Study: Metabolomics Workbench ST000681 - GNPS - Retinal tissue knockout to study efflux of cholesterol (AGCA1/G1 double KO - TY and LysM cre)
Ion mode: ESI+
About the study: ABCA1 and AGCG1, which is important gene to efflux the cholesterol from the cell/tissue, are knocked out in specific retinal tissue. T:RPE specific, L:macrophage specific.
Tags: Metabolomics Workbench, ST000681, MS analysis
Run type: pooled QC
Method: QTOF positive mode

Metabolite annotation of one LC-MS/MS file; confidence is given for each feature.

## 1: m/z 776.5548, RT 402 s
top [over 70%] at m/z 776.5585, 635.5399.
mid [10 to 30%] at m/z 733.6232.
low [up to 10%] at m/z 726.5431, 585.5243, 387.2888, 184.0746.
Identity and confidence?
The ion is C45H79NO7P+. Class: Glycerophospholipids.
Peak assignments: 776.5585: precursor | 726.5431: C41H77NO7P+ loss of C4H2 | 635.5399: C43H71O3+ loss of C2H8NO4P | 585.5243: C39H69O3+ loss of C6H10NO4P | 184.0746: C5H15NO4P+

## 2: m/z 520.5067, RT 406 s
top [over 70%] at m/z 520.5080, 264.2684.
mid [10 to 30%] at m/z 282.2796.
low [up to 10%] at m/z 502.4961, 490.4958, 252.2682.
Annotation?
The ion is C34H66NO2+. Class: Sphingolipids.
Peak assignments: 520.5080: precursor | 502.4961: C34H64NO+ loss of H2O | 282.2796: C18H36NO+ | 264.2684: C18H34N+ | 252.2682: C17H34N+

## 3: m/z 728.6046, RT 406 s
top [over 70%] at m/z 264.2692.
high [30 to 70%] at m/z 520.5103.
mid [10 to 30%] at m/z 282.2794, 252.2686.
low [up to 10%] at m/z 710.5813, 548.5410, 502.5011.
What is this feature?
HexCer 18:1;O2/18:0, C42H81NO8, [M+H]+; hexosylceramide by its class-specific fragments.
Peak assignments: 520.5103: C34H66NO2+ | 502.5011: C34H64NO+ | 282.2794: C18H36NO+ | 264.2692: C18H34N+ | 252.2686: C17H34N+

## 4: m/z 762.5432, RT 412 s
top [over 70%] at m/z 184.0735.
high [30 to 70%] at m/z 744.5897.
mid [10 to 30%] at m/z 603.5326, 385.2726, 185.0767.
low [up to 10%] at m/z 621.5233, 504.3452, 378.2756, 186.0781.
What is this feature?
Lipid: PC O-36:7 (C44H76NO7P, [M+H]+).
Peak assignments: 603.5326: C39H71O4+ loss of C5H6NO3P | 378.2756: C19H41NO4P+ | 184.0735: C5H15NO4P+

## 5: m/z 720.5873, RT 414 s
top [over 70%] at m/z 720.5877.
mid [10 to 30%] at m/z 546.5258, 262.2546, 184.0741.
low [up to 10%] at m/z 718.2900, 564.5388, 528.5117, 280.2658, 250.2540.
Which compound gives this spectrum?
[M+H]+ of PC O-32:0, C40H82NO7P (rule-based lipid annotation).
Peak assignments: 720.5877: precursor | 564.5388: C36H70NO3+ loss of C4H13O4P | 280.2658: C18H34NO+ | 262.2546: C18H32N+ | 250.2540: C17H32N+ | 184.0741: C5H15NO4P+

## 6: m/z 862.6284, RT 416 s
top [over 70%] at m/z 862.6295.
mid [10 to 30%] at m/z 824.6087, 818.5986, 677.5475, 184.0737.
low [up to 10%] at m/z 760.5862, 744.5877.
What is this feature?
Fragments are those of a phosphatidylcholine. Mass fits PC 42:6, C50H88NO8P, as [M+H]+. Only the total of carbons and double bonds is known.
Peak assignments: 862.6295: precursor | 184.0737: C5H15NO4P+

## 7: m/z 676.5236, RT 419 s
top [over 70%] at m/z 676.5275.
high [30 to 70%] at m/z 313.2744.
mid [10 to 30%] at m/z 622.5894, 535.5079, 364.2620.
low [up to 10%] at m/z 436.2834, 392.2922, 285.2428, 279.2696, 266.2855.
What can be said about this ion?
The ion is C37H75NO7P+. Class: Glycerophospholipids.
Peak assignments: 676.5275: precursor | 535.5079: C35H67O3+ loss of C2H8NO4P | 436.2834: C21H43NO6P+ | 392.2922: C20H43NO4P+ | 313.2744: C19H37O3+ | 285.2428: C17H33O3+ | 279.2696: C19H35O+

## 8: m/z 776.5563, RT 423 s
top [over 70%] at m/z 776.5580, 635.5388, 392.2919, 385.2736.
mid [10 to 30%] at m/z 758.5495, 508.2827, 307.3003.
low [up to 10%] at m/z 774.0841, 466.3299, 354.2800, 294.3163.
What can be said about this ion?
The ion is C45H79NO7P+. Class: Glycerophospholipids.
Peak assignments: 776.5580: precursor | 758.5495: C45H77NO6P+ loss of H2O | 508.2827: C27H43NO6P+ | 392.2919: C20H43NO4P+ | 307.3003: C21H39O+ | 294.3163: C20H40N+

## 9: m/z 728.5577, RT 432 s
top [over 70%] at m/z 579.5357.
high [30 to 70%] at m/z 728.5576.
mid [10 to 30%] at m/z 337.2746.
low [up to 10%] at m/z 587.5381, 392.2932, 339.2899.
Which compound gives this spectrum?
The ion is C41H79NO7P+. Class: Glycerophospholipids.
Peak assignments: 728.5576: precursor | 587.5381: C39H71O3+ loss of C2H8NO4P | 579.5357: C37H71O4+ loss of C4H8NO3P | 337.2746: C21H37O3+

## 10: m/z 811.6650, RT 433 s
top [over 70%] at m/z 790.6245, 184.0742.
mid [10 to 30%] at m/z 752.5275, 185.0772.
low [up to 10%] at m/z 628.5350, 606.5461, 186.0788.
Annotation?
Lipid: SM 42:3;O2 (C47H91N2O6P, [M+H]+).
Peak assignments: 184.0742: C5H15NO4P+

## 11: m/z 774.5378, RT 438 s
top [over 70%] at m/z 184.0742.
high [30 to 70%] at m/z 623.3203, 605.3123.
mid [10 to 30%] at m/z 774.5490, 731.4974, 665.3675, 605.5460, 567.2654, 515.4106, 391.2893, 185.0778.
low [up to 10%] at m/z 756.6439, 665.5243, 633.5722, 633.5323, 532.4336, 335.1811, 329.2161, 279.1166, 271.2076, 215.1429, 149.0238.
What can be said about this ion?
The ion is C43H78NNaO7P+. Class: Glycerophospholipids. Another ion of the same compound would help confirm this.
Peak assignments: 774.5490: precursor | 731.4974: C41H73NaO7P+ loss of C2H5N | 391.2893: C27H37NO+• | 335.1811: C26H23+ | 271.2076: C19H27O+ | 215.1429: C15H19O+

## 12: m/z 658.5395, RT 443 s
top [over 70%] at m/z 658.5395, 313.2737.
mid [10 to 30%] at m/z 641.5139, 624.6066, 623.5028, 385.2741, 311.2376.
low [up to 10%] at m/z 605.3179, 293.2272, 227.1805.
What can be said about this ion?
DG 16:0_22:6, C41H68O5, [M+NH4]+; diacylglycerol by its class-specific fragments.
Peak assignments: 658.5395: precursor | 641.5139: C41H69O5+ loss of NH3 | 623.5028: C41H67O4+ loss of H2O + NH3 | 385.2741: C25H37O3+ | 313.2737: C19H37O3+ | 311.2376: C22H31O+ | 293.2272: C22H29+

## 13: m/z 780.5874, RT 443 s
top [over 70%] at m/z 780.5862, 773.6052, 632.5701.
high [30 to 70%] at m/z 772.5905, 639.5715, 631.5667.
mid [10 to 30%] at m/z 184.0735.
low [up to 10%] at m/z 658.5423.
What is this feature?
The ion is C45H83NO7P+. Class: Glycerophospholipids.
Peak assignments: 780.5862: precursor | 639.5715: C43H75O3+ loss of C2H8NO4P | 631.5667: C41H75O4+ loss of C4H8NO3P | 184.0735: C5H15NO4P+

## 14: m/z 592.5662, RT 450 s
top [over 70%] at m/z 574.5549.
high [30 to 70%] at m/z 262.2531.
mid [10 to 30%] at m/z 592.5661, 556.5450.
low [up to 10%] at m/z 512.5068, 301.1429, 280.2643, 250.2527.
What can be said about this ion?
The ion is C38H74NO3+.
Peak assignments: 592.5661: precursor | 574.5549: C38H72NO2+ loss of H2O | 556.5450: C38H70NO+ loss of 2 H2O | 512.5068: C32H66NO3+ loss of C6H8 | 280.2643: C18H34NO+ | 262.2531: C18H32N+ | 250.2527: C17H32N+

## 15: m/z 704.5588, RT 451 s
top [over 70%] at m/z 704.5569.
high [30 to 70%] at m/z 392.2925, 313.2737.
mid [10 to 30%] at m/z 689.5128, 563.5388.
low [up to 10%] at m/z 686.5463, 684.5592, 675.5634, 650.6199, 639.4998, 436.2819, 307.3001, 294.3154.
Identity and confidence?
The ion is C39H79NO7P+. Class: Glycerophospholipids.
Peak assignments: 704.5569: precursor | 686.5463: C39H77NO6P+ loss of H2O | 563.5388: C37H71O3+ loss of C2H8NO4P | 436.2819: C21H43NO6P+ | 392.2925: C20H43NO4P+ | 313.2737: C19H37O3+ | 307.3001: C21H39O+

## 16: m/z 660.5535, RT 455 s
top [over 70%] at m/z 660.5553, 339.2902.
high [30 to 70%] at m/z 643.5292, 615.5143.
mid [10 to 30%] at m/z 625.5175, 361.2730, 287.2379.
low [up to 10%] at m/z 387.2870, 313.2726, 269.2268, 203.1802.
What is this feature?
Head-group and chain ions give diacylglycerol: DG 18:1_20:4, C41H70O5, [M+NH4]+. Chain lengths come from the fragments; sn-positions and double-bond positions are open.
Peak assignments: 660.5553: precursor | 643.5292: C41H71O5+ loss of NH3 | 625.5175: C41H69O4+ loss of H2O + NH3 | 361.2730: C23H37O3+ | 339.2902: C21H39O3+ | 313.2726: C19H37O3+ | 287.2379: C20H31O+ | 269.2268: C20H29+ | 203.1802: C15H23+

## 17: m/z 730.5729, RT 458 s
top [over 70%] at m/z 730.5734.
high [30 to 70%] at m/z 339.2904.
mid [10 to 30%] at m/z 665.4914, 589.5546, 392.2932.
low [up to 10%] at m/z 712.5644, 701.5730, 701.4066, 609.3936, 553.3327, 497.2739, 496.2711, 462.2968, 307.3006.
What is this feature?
The ion is C41H81NO7P+. Class: Glycerophospholipids.
Peak assignments: 730.5734: precursor | 589.5546: C39H73O3+ loss of C2H8NO4P | 462.2968: C23H45NO6P+ | 339.2904: C21H39O3+ | 307.3006: C21H39O+

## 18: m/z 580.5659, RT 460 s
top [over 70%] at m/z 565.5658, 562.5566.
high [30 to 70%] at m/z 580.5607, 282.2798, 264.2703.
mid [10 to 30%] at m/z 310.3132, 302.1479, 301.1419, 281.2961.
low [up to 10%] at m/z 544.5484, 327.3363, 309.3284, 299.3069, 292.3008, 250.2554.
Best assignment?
ceramide; Cer 18:1;O2/19:0; C37H73NO3; [M+H]+.
Peak assignments: 580.5607: precursor | 562.5566: C37H72NO2+ loss of H2O | 544.5484: C37H70NO+ loss of 2 H2O | 292.3008: C20H38N+ | 282.2798: C18H36NO+ | 264.2703: C18H34N+
